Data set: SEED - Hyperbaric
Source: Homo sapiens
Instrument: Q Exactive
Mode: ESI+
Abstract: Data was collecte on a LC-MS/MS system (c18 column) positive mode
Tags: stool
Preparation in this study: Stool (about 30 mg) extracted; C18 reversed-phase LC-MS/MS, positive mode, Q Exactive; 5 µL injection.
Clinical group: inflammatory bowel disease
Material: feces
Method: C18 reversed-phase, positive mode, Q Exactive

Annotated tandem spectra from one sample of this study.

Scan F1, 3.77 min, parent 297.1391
peak 109.0448 I=100 (C7H6F+ fluorobenzyl)
peak 110.0482 I=3
peak 116.0494 I=19 (C8H6N+)
peak 166.0652 I=4 (C12H8N+)
peak 221.0636 I=3
peak 232.9276 I=2
peak 234.0712 I=12 (C16H9FN+ loss of C2H9NO)
peak 235.0936 I=2
peak 242.0964 I=3
peak 247.0792 I=6
peak 262.1024 I=62 (C18H13FN+ loss of H2O + NH3)
peak 263.1058 I=5
peak 279.1288 I=18 (C18H16FN2+ loss of H2O)
peak 280.1101 I=6
peak 297.1391 I=16 (C18H18FN2O+ precursor)
Neutral formula C18H17FN2O ([M+H]+); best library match Didesmethyl-citalopram, SMILES c1(C#N)ccc2c(c1)COC2(CCCN)c1ccc(F)cc1.

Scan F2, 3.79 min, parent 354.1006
peak 70.0655 I=6 (C4H8N+)
peak 72.0811 I=7 (C4H10N+)
peak 84.0808 I=11 (C5H10N+)
peak 86.0966 I=23 (C5H12N+)
peak 112.0758 I=9 (C6H10NO+)
peak 120.0811 I=3
peak 123.0441 I=9 (C7H7O2+)
peak 147.0442 I=6 (C9H7O2+)
peak 152.1071 I=9 (C9H14NO+)
peak 161.0597 I=11 (C10H9O2+)
peak 171.0443 I=4 (C11H7O2+)
peak 180.1016 I=2
peak 189.0546 I=76 (C11H9O3+)
peak 269.0117 I=5 (C11H9O6S+ loss of C5H11N)
peak 274.1434 I=100 (C16H20NO3+ loss of SO3)
peak 275.1469 I=10
peak 308.8994 I=4
peak 354.1008 I=37 (C16H20NO6S+ precursor)
Ion C16H20NO6S+, likely [M+H]+ of C16H19NO6S; structure open. (p = 0.96).
Ranked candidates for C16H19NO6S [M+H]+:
- O=C(C=CC=Cc1ccc(O)c(OS(=O)(=O)O)c1)N1CCCCC1 (in silico): 8%
- O=C(C=CC=Cc1ccc(OS(=O)(=O)O)c(O)c1)N1CCCCC1 (in silico): 7%
- none of these: 85%

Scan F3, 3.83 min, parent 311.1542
peak 85.0284 I=2
peak 109.0448 I=100 (C7H6F+)
peak 110.0481 I=3
peak 116.0494 I=17
peak 166.0651 I=5 (C12H8N+)
peak 221.0636 I=3
peak 234.0712 I=12 (C16H9FN+ loss of C3H11NO)
peak 242.0961 I=3
peak 247.0789 I=4
peak 262.1023 I=49 (C18H13FN+ loss of CH7NO)
peak 263.1054 I=4
peak 280.1129 I=4
peak 293.1443 I=14 (C19H18FN2+ loss of H2O)
peak 311.1546 I=56 (C19H20FN2O+ precursor)
Tentative: N-desmethyl-citalopram (C19H19FN2O, [M+H]+), CNCCCC1(c2ccc(F)cc2)OCc2cc(C#N)ccc21, or a close isomer.

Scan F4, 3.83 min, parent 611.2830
peak 86.0964 I=3
peak 144.0420 I=3
peak 146.0577 I=4 (C7H9NNaO+)
peak 190.0837 I=9 (C9H13NNaO2+)
peak 202.0837 I=32 (C10H13NNaO2+)
peak 279.1466 I=3
peak 311.1357 I=10
peak 313.1516 I=11
peak 321.1570 I=19
peak 322.1611 I=3
peak 323.1364 I=8
peak 325.1520 I=10
peak 365.1472 I=100 (C19H22N2NaO4+)
peak 366.1513 I=16
peak 488.2153 I=6 (C26H31N3NaO5+)
peak 490.2313 I=8 (C26H33N3NaO5+)
peak 611.2839 I=26 (C33H40N4NaO6+ precursor)
Ion C33H40N4NaO6+, likely [M+Na]+ of C33H40N4O6; structure open. (p = 0.96).
Ranked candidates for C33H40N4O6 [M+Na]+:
- C=CC1=C(C)C(Cc2[nH]c(Cc3[nH]c(CC4NC(=O)C(C)=C4C=C)c(C)c3CCC(=O)O)c(CCC(=O)O)c2C)NC1=O: 46%
- C=CC1=C(C)C(Cc2[nH]c(Cc3[nH]c(CC4NC(=O)C(C=C)=C4C)c(C)c3CCC(=O)O)c(CCC(=O)O)c2C)NC1=O (in silico): 4%
- none of these: 50%

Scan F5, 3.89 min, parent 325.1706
peak 58.0656 I=6 (C3H8N+ dimethyliminium)
peak 109.0448 I=82 (C7H6F+ fluorobenzyl)
peak 110.0481 I=3
peak 116.0494 I=12 (C8H6N+)
peak 156.0809 I=3 (C11H10N+)
peak 166.0651 I=6 (C12H8N+)
peak 221.0634 I=2
peak 234.0713 I=9
peak 242.0963 I=3
peak 247.0788 I=4
peak 262.1023 I=38 (C18H13FN+ loss of C2H9NO)
peak 263.1057 I=4
peak 280.1126 I=4 (C18H15FNO+ loss of C2H7N)
peak 307.1595 I=4 (C20H20FN2+ loss of H2O)
peak 325.1708 I=100 (C20H22FN2O+ precursor)
Citalopram, C20H21FN2O, [M+H]+, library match (level 2). SMILES CN(C)CCCC1(c2ccc(F)cc2)OCc2cc(C#N)ccc21

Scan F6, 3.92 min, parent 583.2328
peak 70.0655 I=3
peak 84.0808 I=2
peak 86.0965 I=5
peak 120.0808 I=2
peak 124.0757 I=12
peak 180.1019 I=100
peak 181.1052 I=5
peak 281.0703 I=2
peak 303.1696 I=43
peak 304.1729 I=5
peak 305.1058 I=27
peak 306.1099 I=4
No annotation.

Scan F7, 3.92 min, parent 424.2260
peak 56.0500 I=11 (C3H6N+)
peak 70.0654 I=5 (C4H8N+)
peak 84.0807 I=5 (C5H10N+)
peak 86.0965 I=27 (C5H12N+)
peak 104.0528 I=45 (C4H10NS+)
peak 105.0702 I=5 (C8H9+)
peak 120.0808 I=55 (C8H10N+)
peak 130.0651 I=11 (C9H8N+)
peak 132.0808 I=14 (C9H10N+)
peak 146.1176 I=37 (C7H16NO2+)
peak 166.0864 I=6 (C9H12NO2+)
peak 180.1020 I=5 (C10H14NO2+)
peak 206.0998 I=37 (C12H16NS+)
peak 251.1211 I=100 (C13H19N2OS+)
peak 252.1243 I=8
peak 279.1158 I=25 (C14H19N2O2S+)
peak 293.1854 I=18 (C16H25N2O3+)
peak 343.1650 I=5
Ion C21H34N3O4S+, likely [M+H]+ of C21H33N3O4S; structure open. (p = 1.00).
Ranked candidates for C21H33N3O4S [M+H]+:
- COC(=O)C(CC(C)C)NC(=O)C(Cc1ccccc1)NC(=O)C(N)CCSC (in silico): 14%
- CCC(C)C(NC(=O)C(Cc1ccccc1)NC(=O)C(N)CCSC)C(=O)OC (in silico): 3%
- none of these: 83%

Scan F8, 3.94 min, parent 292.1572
peak 69.0702 I=33 (C5H9+)
peak 81.0699 I=10 (C6H9+)
peak 83.0857 I=11 (C6H11+)
peak 85.0285 I=8 (C4H5O2+)
peak 93.0697 I=14 (C7H9+)
peak 95.0856 I=19 (C7H11+)
peak 97.0649 I=17 (C6H9O+)
peak 107.0856 I=18 (C8H11+)
peak 109.1012 I=9 (C8H13+)
peak 135.1168 I=63 (C10H15+)
peak 143.0892 I=23 (C8H15S+)
peak 153.1275 I=100 (C10H17O+)
peak 166.0864 I=75
peak 167.0901 I=15
peak 171.1379 I=21 (C10H19O2+)
peak 274.2166 I=41
peak 275.1307 I=43 (C13H23O4S+ loss of NH3)
peak 292.1570 I=12 (C13H26NO4S+ precursor)
The ion is C13H26NO4S+. Class: Carboxylic acids and derivatives. (p = 0.99)

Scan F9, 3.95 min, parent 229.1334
peak 69.0700 I=2
peak 70.0654 I=9 (C4H8N+)
peak 72.0807 I=2
peak 86.0965 I=9 (C5H12N+)
peak 95.0856 I=2
peak 114.0664 I=2
peak 116.0709 I=13
peak 123.0916 I=15 (C7H11N2+)
peak 149.1327 I=3
peak 151.0867 I=72 (C8H11N2O+ loss of C6H6)
peak 152.0905 I=2
peak 166.0986 I=2
peak 166.1588 I=7
peak 185.0470 I=2
peak 211.1201 I=2
peak 212.1648 I=23
peak 229.1335 I=100 (C14H17N2O+ precursor)
The ion is C14H17N2O+. (p = 0.95)

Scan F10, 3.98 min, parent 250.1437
peak 57.0704 I=16 (C4H9+)
peak 59.0498 I=2
peak 70.0657 I=2
peak 72.0811 I=15 (C4H10N+)
peak 84.0805 I=3
peak 85.0649 I=6 (C5H9O+)
peak 93.0703 I=3
peak 105.0697 I=5 (C8H9+)
peak 118.0861 I=9 (C5H12NO2+)
peak 120.0808 I=100 (C8H10N+)
peak 121.0841 I=3
peak 131.0494 I=3
peak 166.0863 I=83 (C9H12NO2+ loss of C5H8O)
peak 167.0894 I=4
peak 204.1380 I=3
peak 242.1922 I=4
The ion is C14H20NO3+. Class: Carboxylic acids and derivatives. (p = 1.00)

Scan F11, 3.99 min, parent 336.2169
peak 60.0813 I=8 (C3H10N+)
peak 81.0700 I=4
peak 85.0285 I=100 (C4H5O2+)
peak 86.0965 I=4 (C5H12N+)
peak 91.0543 I=4
peak 98.0601 I=3
peak 105.0700 I=6 (C8H9+)
peak 119.0857 I=5 (C9H11+)
peak 120.0807 I=9 (C8H10N+)
peak 128.0528 I=4
peak 133.1013 I=5 (C10H13+)
peak 147.1169 I=21 (C11H15+)
peak 157.0497 I=6 (C7H9O4+)
peak 175.1116 I=9 (C12H15O+)
peak 180.1020 I=3
peak 277.1435 I=12 (C16H21O4+ loss of C3H9N)
peak 319.1120 I=5
peak 336.2168 I=46 (C19H30NO4+ precursor)
The ion is C19H30NO4+. (p = 1.00)

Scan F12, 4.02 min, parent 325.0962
peak 84.0809 I=9 (C5H10N+)
peak 85.0285 I=7 (C4H5O2+)
peak 86.0967 I=7 (C5H12N+)
peak 92.0494 I=11 (C6H6N+)
peak 108.0443 I=31 (C6H6NO+)
peak 109.0449 I=12
peak 124.0759 I=4
peak 142.0612 I=38 (C5H8N3O2+)
peak 156.0114 I=100 (C6H6NO2S+)
peak 170.0925 I=27 (C7H12N3O2+)
peak 202.0841 I=17 (C10H10N4O+•)
peak 231.0874 I=8 (C11H11N4O2+ loss of C2H6O2S)
peak 262.1030 I=8
peak 265.1405 I=8
peak 290.2113 I=9
peak 297.0645 I=21 (C11H13N4O4S+ loss of C2H4)
peak 308.2216 I=7
peak 325.0963 I=84 (C13H17N4O4S+ precursor)
Ion C13H17N4O4S+, likely [M+H]+ of C13H16N4O4S; structure open. (p = 0.95).
Ranked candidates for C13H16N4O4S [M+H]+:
- CCOc1nc(NS(=O)(=O)c2ccc(N)cc2)cc(OC)n1 (in silico): 9%
- CCOc1cc(NS(=O)(=O)c2ccc(N)cc2)nc(OC)n1 (in silico): 5%
- CCOc1cc(OC)nc(NS(=O)(=O)c2ccc(N)cc2)n1 (in silico): 3%
- none of these: 83%

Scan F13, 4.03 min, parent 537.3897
peak 84.0809 I=55 (C5H10N+)
peak 107.0855 I=3 (C8H11+)
peak 128.0706 I=7 (C6H10NO2+)
peak 129.1022 I=40 (C6H13N2O+)
peak 130.0862 I=38 (C6H12NO2+ (*C(CCCCN)C(=O)O))
peak 147.1127 I=32 (C6H15N2O2+ (*NC(CCCCN)C(=O)O))
peak 199.1481 I=4 (C15H19+)
peak 209.1323 I=10 (C16H17+)
peak 211.1475 I=4 (C16H19+)
peak 213.1637 I=6 (C16H21+)
peak 227.1433 I=8 (C16H19O+)
peak 319.2417 I=12
peak 337.2523 I=19
peak 483.3581 I=21 (C30H47N2O3+ loss of 3 H2O)
peak 484.3632 I=3
peak 501.3683 I=14 (C30H49N2O4+ loss of 2 H2O)
peak 519.3790 I=13 (C30H51N2O5+ loss of H2O)
peak 537.3898 I=100 (C30H53N2O6+ precursor)
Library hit: Lys-CA; C30H52N2O6; [M+H]+; CC(CCC(=O)NC(CCCCN)C(=O)O)C1CCC2C3C(O)CC4CC(O)CCC4(C)C3CC(O)C12C.

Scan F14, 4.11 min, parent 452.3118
peak 69.0702 I=6 (C5H9+)
peak 70.0654 I=7 (C4H8N+)
peak 72.0810 I=6 (C4H10N+)
peak 81.0700 I=5 (C6H9+)
peak 84.0809 I=9 (C5H10N+)
peak 86.0967 I=11 (C5H12N+)
peak 95.0602 I=5 (C5H7N2+)
peak 110.0713 I=50 (C5H8N3+)
peak 112.0870 I=3 (C5H10N3+)
peak 120.0805 I=5 (C8H10N+)
peak 121.1010 I=2 (C9H13+)
peak 122.0266 I=2
peak 129.1019 I=2 (C6H13N2O+)
peak 156.0768 I=28 (C6H10N3O2+)
peak 166.0861 I=3 (C9H12NO2+)
peak 285.1845 I=3
peak 406.3066 I=18 (C23H40N3O3+ loss of CH2O2)
peak 452.3120 I=100 (C24H42N3O5+ precursor)
Ion formula probably C24H42N3O5+. (p = 0.62).
Ranked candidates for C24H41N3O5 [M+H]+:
- O=C(O)CCCCCCCCCCCCCCCCC(=O)NC(Cc1cnc[nH]1)C(=O)O (in silico): 21%
- none of these: 79%

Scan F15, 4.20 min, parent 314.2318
peak 60.0812 I=6 (C3H10N+)
peak 69.0702 I=4
peak 73.0286 I=3
peak 85.0285 I=100 (C4H5O2+)
peak 86.0317 I=2
peak 144.1019 I=3
peak 153.1274 I=9 (C10H17O+)
peak 157.0496 I=7
peak 171.1380 I=3
peak 255.1589 I=20 (C14H23O4+ loss of C3H9N)
peak 314.2319 I=43 (C17H32NO4+ precursor)
Lipid CAR 10:1 (C17H32NO4, [M]+), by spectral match. Double-bond position and branching are not determined.

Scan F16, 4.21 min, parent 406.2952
peak 70.0655 I=12 (C4H8N+)
peak 72.0810 I=14 (C4H10N+)
peak 86.0965 I=16 (C5H12N+)
peak 145.1013 I=10 (C11H13+)
peak 197.1325 I=13 (C15H17+)
peak 199.1482 I=16 (C15H19+)
peak 213.1640 I=16 (C16H21+)
peak 227.1428 I=12
peak 243.1384 I=42
peak 255.2109 I=13 (C19H27+)
peak 307.2414 I=46 (C23H31+ loss of CH9NO4)
peak 317.2264 I=12 (C24H29+ loss of H11NO4)
peak 325.2505 I=10
peak 335.2366 I=37 (C24H31O+ loss of H9NO3)
peak 353.2477 I=100 (C24H33O2+ loss of 2 H2O + NH3)
peak 371.2581 I=39 (C24H35O3+ loss of H2O + NH3)
peak 389.2688 I=18 (C24H37O4+ loss of NH3)
peak 406.2958 I=17 (C24H40NO4+ precursor)
The ion is C24H40NO4+. Class: Steroids and steroid derivatives. (p = 0.98)

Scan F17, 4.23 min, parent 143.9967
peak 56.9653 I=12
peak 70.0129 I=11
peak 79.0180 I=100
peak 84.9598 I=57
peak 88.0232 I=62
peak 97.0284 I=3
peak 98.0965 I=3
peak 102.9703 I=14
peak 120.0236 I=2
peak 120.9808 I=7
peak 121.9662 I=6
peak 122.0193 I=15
Unassigned.

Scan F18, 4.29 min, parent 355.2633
peak 81.0701 I=7 (C6H9+)
peak 93.0698 I=6 (C7H9+)
peak 95.0855 I=9 (C7H11+)
peak 105.0699 I=9 (C8H9+)
peak 107.0855 I=10 (C8H11+)
peak 119.0855 I=8 (C9H11+)
peak 121.1011 I=6 (C9H13+)
peak 131.0855 I=5 (C10H11+)
peak 133.1013 I=6 (C10H13+)
peak 145.1011 I=10 (C11H13+)
peak 147.1168 I=8 (C11H15+)
peak 159.1169 I=9 (C12H15+)
peak 173.1324 I=8 (C13H17+)
peak 199.1482 I=11 (C15H19+)
peak 213.1638 I=11 (C16H21+)
peak 227.1793 I=6 (C17H23+)
peak 261.1845 I=5 (C17H25O2+ loss of C7H10)
peak 355.2635 I=100 (C24H35O2+ precursor)
The ion is C24H35O2+. Class: Steroids and steroid derivatives. (p = 1.00)

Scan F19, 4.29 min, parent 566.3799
peak 70.0654 I=46
peak 72.0809 I=33
peak 84.0808 I=30
peak 86.0964 I=45
peak 113.0709 I=17 (C5H9N2O+)
peak 115.0867 I=38 (C5H11N2O+)
peak 129.1021 I=15
peak 159.0765 I=78 (C6H11N2O3+)
peak 176.1031 I=18 (C6H14N3O3+)
peak 199.1479 I=15 (C15H19+)
peak 209.1325 I=35 (C16H17+)
peak 213.1635 I=22 (C16H21+)
peak 241.1182 I=20 (C11H17N2O4+)
peak 319.2419 I=60
peak 337.2527 I=97
peak 469.3416 I=30 (C29H45N2O3+ loss of CH7NO4)
peak 495.3217 I=100 (C30H43N2O4+ loss of H9NO3)
peak 566.3746 I=20 (C30H52N3O7+ precursor)
[M+H]+ of C30H51N3O7. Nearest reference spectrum Citrulline-CA, CC(CCC(=O)NC(CCCNC(N)=O)C(=O)O)C1CCC2C3C(O)CC4CC(O)CCC4(C)C3CC(O)C12C; the fit is partial, so an isomer is as likely.

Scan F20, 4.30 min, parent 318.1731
peak 67.0546 I=23 (C5H7+)
peak 69.0702 I=48 (C5H9+)
peak 81.0700 I=74 (C6H9+)
peak 88.0394 I=72 (C3H6NO2+)
peak 95.0855 I=100 (C7H11+)
peak 109.1014 I=21 (C8H13+)
peak 119.0855 I=41 (C9H11+)
peak 127.0211 I=21 (C6H7OS+)
peak 133.1013 I=28 (C10H13+)
peak 135.1169 I=30 (C10H15+)
peak 137.1325 I=100 (C10H17+)
peak 145.0319 I=28 (C6H9O2S+)
peak 161.1324 I=89 (C12H17+)
peak 169.1045 I=88 (C10H17S+)
peak 179.1429 I=62 (C12H19O+)
peak 211.1154 I=22 (C12H19OS+)
peak 229.1253 I=65 (C12H21O2S+ loss of C3H7NO2)
peak 318.1746 I=19 (C15H28NO4S+ precursor)
Ion C15H28NO4S+, likely [M+H]+ of C15H27NO4S; structure open. (p = 0.80).
Ranked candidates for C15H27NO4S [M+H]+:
- CCCCCC=CCCC(CC(=O)O)SCC(N)C(=O)O (in silico): 11%
- none of these: 89%

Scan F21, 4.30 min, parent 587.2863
peak 70.0654 I=14 (C4H8N+)
peak 86.0965 I=22 (C5H12N+)
peak 110.0714 I=17 (C5H8N3+)
peak 299.1386 I=22 (C17H19N2O3+)
peak 333.1827 I=19 (C21H23N3O+•)
peak 344.1749 I=12 (C22H22N3O+)
peak 346.1916 I=50 (C22H24N3O+)
peak 348.2071 I=36 (C22H26N3O+)
peak 390.1816 I=11 (C23H24N3O3+)
peak 392.1972 I=13 (C23H26N3O3+)
peak 404.1962 I=11 (C24H26N3O3+)
peak 406.2132 I=22 (C24H28N3O3+)
peak 421.2369 I=13
peak 462.2028 I=34 (C26H28N3O5+)
peak 463.2083 I=23 (C26H29N3O5+•)
peak 464.2179 I=100 (C26H30N3O5+)
peak 465.2243 I=44 (C26H31N3O5+•)
peak 587.2831 I=31 (C33H39N4O6+ precursor)
Ion C33H39N4O6+, likely [M+H]+ of C33H38N4O6; structure open. (p = 0.96).
Ranked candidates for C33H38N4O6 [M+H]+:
- C=CC1=C(C)C(Cc2[nH]c(C=c3[nH]c(=CC4=NC(=O)C(C)C4=CC)c(C)c3CCC(=O)O)c(CCC(=O)O)c2C)NC1=O: 22%
- none of these: 78%

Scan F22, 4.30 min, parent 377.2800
peak 57.0703 I=9 (C4H9+)
peak 70.0655 I=27 (C4H8N+)
peak 72.0810 I=95 (C4H10N+)
peak 79.0546 I=9 (C6H7+)
peak 81.0700 I=17 (C6H9+)
peak 84.0810 I=24 (C5H10N+)
peak 86.0967 I=23 (C5H12N+)
peak 93.0702 I=10 (C7H9+)
peak 107.0854 I=10 (C8H11+)
peak 120.0808 I=15 (C8H10N+)
peak 121.1012 I=17 (C9H13+)
peak 165.0910 I=61 (C10H13O2+)
peak 203.1064 I=17 (C13H15O2+)
peak 225.1640 I=9
peak 235.0709 I=16
peak 342.2408 I=31
peak 359.2693 I=58 (C22H35N2O2+ loss of H2O)
peak 377.2787 I=100 (C22H37N2O3+ precursor)
Ion formula probably C22H37N2O3+. (p = 0.88)

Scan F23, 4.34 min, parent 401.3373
peak 55.0548 I=5 (C4H7+)
peak 69.0703 I=5 (C5H9+)
peak 70.0655 I=17 (C4H8N+)
peak 72.0811 I=58 (C4H10N+)
peak 73.0651 I=12 (C4H9O+)
peak 81.0699 I=19 (C6H9+)
peak 84.0809 I=11 (C5H10N+)
peak 86.0967 I=11 (C5H12N+)
peak 109.1013 I=12 (C8H13+)
peak 162.1126 I=14 (C7H16NO3+)
peak 166.0864 I=15 (C9H12NO2+)
peak 180.1023 I=12 (C10H14NO2+)
peak 348.2891 I=26 (C22H38NO2+ loss of 2 H2O + NH3)
peak 365.3172 I=11 (C22H41N2O2+ loss of 2 H2O)
peak 366.2997 I=21 (C22H40NO3+ loss of H2O + NH3)
peak 383.3269 I=25 (C22H43N2O3+ loss of H2O)
peak 384.3100 I=12 (C22H42NO4+ loss of NH3)
peak 401.3378 I=100 (C22H45N2O4+ precursor)
Ion C22H45N2O4+, likely [M+H]+ of C22H44N2O4; structure open. (p = 0.92)

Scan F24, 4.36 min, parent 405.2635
peak 95.0855 I=8
peak 147.1168 I=8 (C11H15+)
peak 159.1168 I=12 (C12H15+)
peak 185.1325 I=8 (C14H17+)
peak 195.1168 I=15 (C15H15+)
peak 197.1323 I=12 (C15H17+)
peak 209.1324 I=10 (C16H17+)
peak 211.1481 I=10 (C16H19+)
peak 223.1481 I=8
peak 243.1378 I=14 (C16H19O2+)
peak 305.2257 I=43 (C23H29+)
peak 323.2366 I=48 (C23H31O+ loss of CH6O4)
peak 333.2211 I=20 (C24H29O+ loss of H8O4)
peak 351.2320 I=100 (C24H31O2+ loss of 3 H2O)
peak 352.2352 I=13
peak 369.2425 I=68 (C24H33O3+ loss of 2 H2O)
peak 370.2458 I=10
peak 387.2531 I=21 (C24H35O4+ loss of H2O)
[M+H]+ of 3a-7,12-diketo-cholanic-acid (C24H36O5); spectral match. CC(CCC(=O)O)C1CCC2C3C(=O)CC4CC(O)CCC4(C)C3CC(=O)C12C

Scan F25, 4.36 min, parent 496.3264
peak 60.0448 I=21
peak 70.0657 I=17
peak 86.0968 I=19
peak 106.0498 I=95 (C3H8NO3+)
peak 188.0915 I=22 (C8H14NO4+)
peak 199.1490 I=13 (C15H19+)
peak 209.1324 I=32 (C16H17+)
peak 213.1653 I=18
peak 227.1437 I=27 (C16H19O+)
peak 319.2412 I=42 (C24H31+)
peak 337.2523 I=94 (C24H33O+)
peak 338.2566 I=16
peak 442.2951 I=100 (C27H40NO4+ loss of 3 H2O)
peak 443.2986 I=15
peak 449.2293 I=19
peak 450.2324 I=16
peak 451.2424 I=65
peak 460.3068 I=19 (C27H42NO5+ loss of 2 H2O)
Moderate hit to Ser-CA, CC(CCC(=O)NC(CO)C(=O)O)C1CCC2C3C(O)CC4CC(O)CCC4(C)C3CC(O)C12C; C27H45NO7 as [M+H]+. The formula is firmer than the structure.

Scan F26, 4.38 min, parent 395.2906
peak 69.0700 I=7 (C5H9+)
peak 70.0654 I=89 (C4H8N+)
peak 72.0810 I=9 (C4H10N+)
peak 81.0700 I=13 (C6H9+)
peak 84.0808 I=34 (C5H10N+)
peak 86.0966 I=26 (C5H12N+)
peak 87.0919 I=8 (C4H11N2+)
peak 88.0756 I=9 (C4H10NO+)
peak 93.0699 I=7 (C7H9+)
peak 95.0854 I=12 (C7H11+)
peak 109.1009 I=7 (C8H13+)
peak 129.1015 I=9 (C6H13N2O+)
peak 131.0862 I=7 (C10H11+)
peak 245.1902 I=7 (C17H25O+)
peak 330.2426 I=21 (C21H32NO2+ loss of CH7NO2)
peak 359.2695 I=23 (C22H35N2O2+ loss of 2 H2O)
peak 377.2820 I=46
peak 395.2892 I=100 (C22H39N2O4+ precursor)
The ion is C22H39N2O4+. (p = 0.99)

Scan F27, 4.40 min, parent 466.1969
peak 76.0394 I=6 (C2H6NO2+)
peak 86.0965 I=6 (C5H12N+)
peak 163.0867 I=18 (C9H11N2O+)
peak 189.1018 I=4 (C11H13N2O+)
peak 225.1018 I=5 (C14H13N2O+)
peak 239.1178 I=7 (C15H15N2O+)
peak 285.1225 I=22 (C16H17N2O3+)
peak 297.1217 I=9 (C14H19NO6+•)
peak 304.1171 I=29 (C16H18NO5+)
peak 319.1294 I=10 (C16H19N2O5+)
peak 355.2625 I=7
peak 389.1494 I=6 (C23H21N2O4+ loss of C2H7NO2)
peak 391.1523 I=8 (C22H21N3O4+•)
peak 406.1761 I=20 (C23H24N3O4+ loss of C2H4O2)
peak 448.1871 I=5 (C25H26N3O5+ loss of H2O)
peak 449.1716 I=4 (C25H25N2O6+ loss of NH3)
peak 451.1724 I=5 (C24H25N3O6+•)
peak 466.1971 I=100 (C25H28N3O6+ precursor)
Ion C25H28N3O6+, likely [M+H]+ of C25H27N3O6; structure open. (p = 0.95).
Ranked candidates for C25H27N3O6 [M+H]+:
- Uroerythrin, C=CC1=C(C)C(=O)N=C1C=c1[nH]c(=Cc2[nH]c(O)c(C)c2CCC(=O)O)c(CCC(=O)O)c1C: 29%
- C=CC1=C(C)C(=Cc2[nH]c(C=C3NC(=O)C(C)=C3CCC(=O)O)c(CCC(=O)O)c2C)NC1=O: 25%
- none of these: 46%

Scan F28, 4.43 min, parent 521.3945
peak 70.0654 I=7 (C4H8N+)
peak 72.0810 I=7 (C4H10N+)
peak 84.0809 I=81 (C5H10N+)
peak 86.0966 I=14 (C5H12N+)
peak 107.0855 I=6 (C8H11+)
peak 110.0713 I=8
peak 129.0659 I=6 (C5H9N2O2+)
peak 129.1022 I=74 (C6H13N2O+)
peak 130.0863 I=50 (C6H12NO2+)
peak 147.1127 I=44 (C6H15N2O2+)
peak 159.1167 I=6 (C12H15+)
peak 161.1327 I=6 (C12H17+)
peak 321.2556 I=10
peak 339.2680 I=11
peak 485.3742 I=33 (C30H49N2O3+ loss of 2 H2O)
peak 503.3839 I=79 (C30H51N2O4+ loss of H2O)
peak 504.3866 I=12
peak 521.3948 I=100 (C30H53N2O5+ precursor)
Ion C30H53N2O5+, likely [M+H]+ of C30H52N2O5; structure open. (p = 0.96)

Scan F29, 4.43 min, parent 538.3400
peak 70.0654 I=23 (C4H8N+)
peak 84.0445 I=24 (C4H6NO+)
peak 84.0807 I=17 (C5H10N+)
peak 86.0965 I=33 (C5H12N+)
peak 102.0551 I=21 (C4H8NO2+)
peak 107.0855 I=9 (C8H11+)
peak 129.1020 I=10
peak 130.0498 I=40 (C5H8NO3+)
peak 148.0604 I=100 (C5H10NO4+)
peak 199.1486 I=16 (C15H19+)
peak 209.1324 I=35 (C16H17+)
peak 211.1485 I=15 (C16H19+)
peak 213.1641 I=20 (C16H21+)
peak 225.1644 I=9 (C17H21+)
peak 319.2408 I=39
peak 337.2523 I=67
peak 338.2556 I=14
peak 484.3058 I=90 (C29H42NO5+ loss of 3 H2O)
[M+H]+ of C29H47NO8: Glu-CA, CC(CCC(=O)NC(CCC(=O)O)C(=O)O)C1CCC2C3C(O)CC4CC(O)CCC4(C)C3CC(O)C12C, or an isomer much like it. Class: Steroids and steroid derivatives. (p = 0.94).
Ranked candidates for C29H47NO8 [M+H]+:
- Glu-CA, CC(CCC(=O)NC(CCC(=O)O)C(=O)O)C1CCC2C3C(O)CC4CC(O)CCC4(C)C3CC(O)C12C: 36%
- none of these: 64%
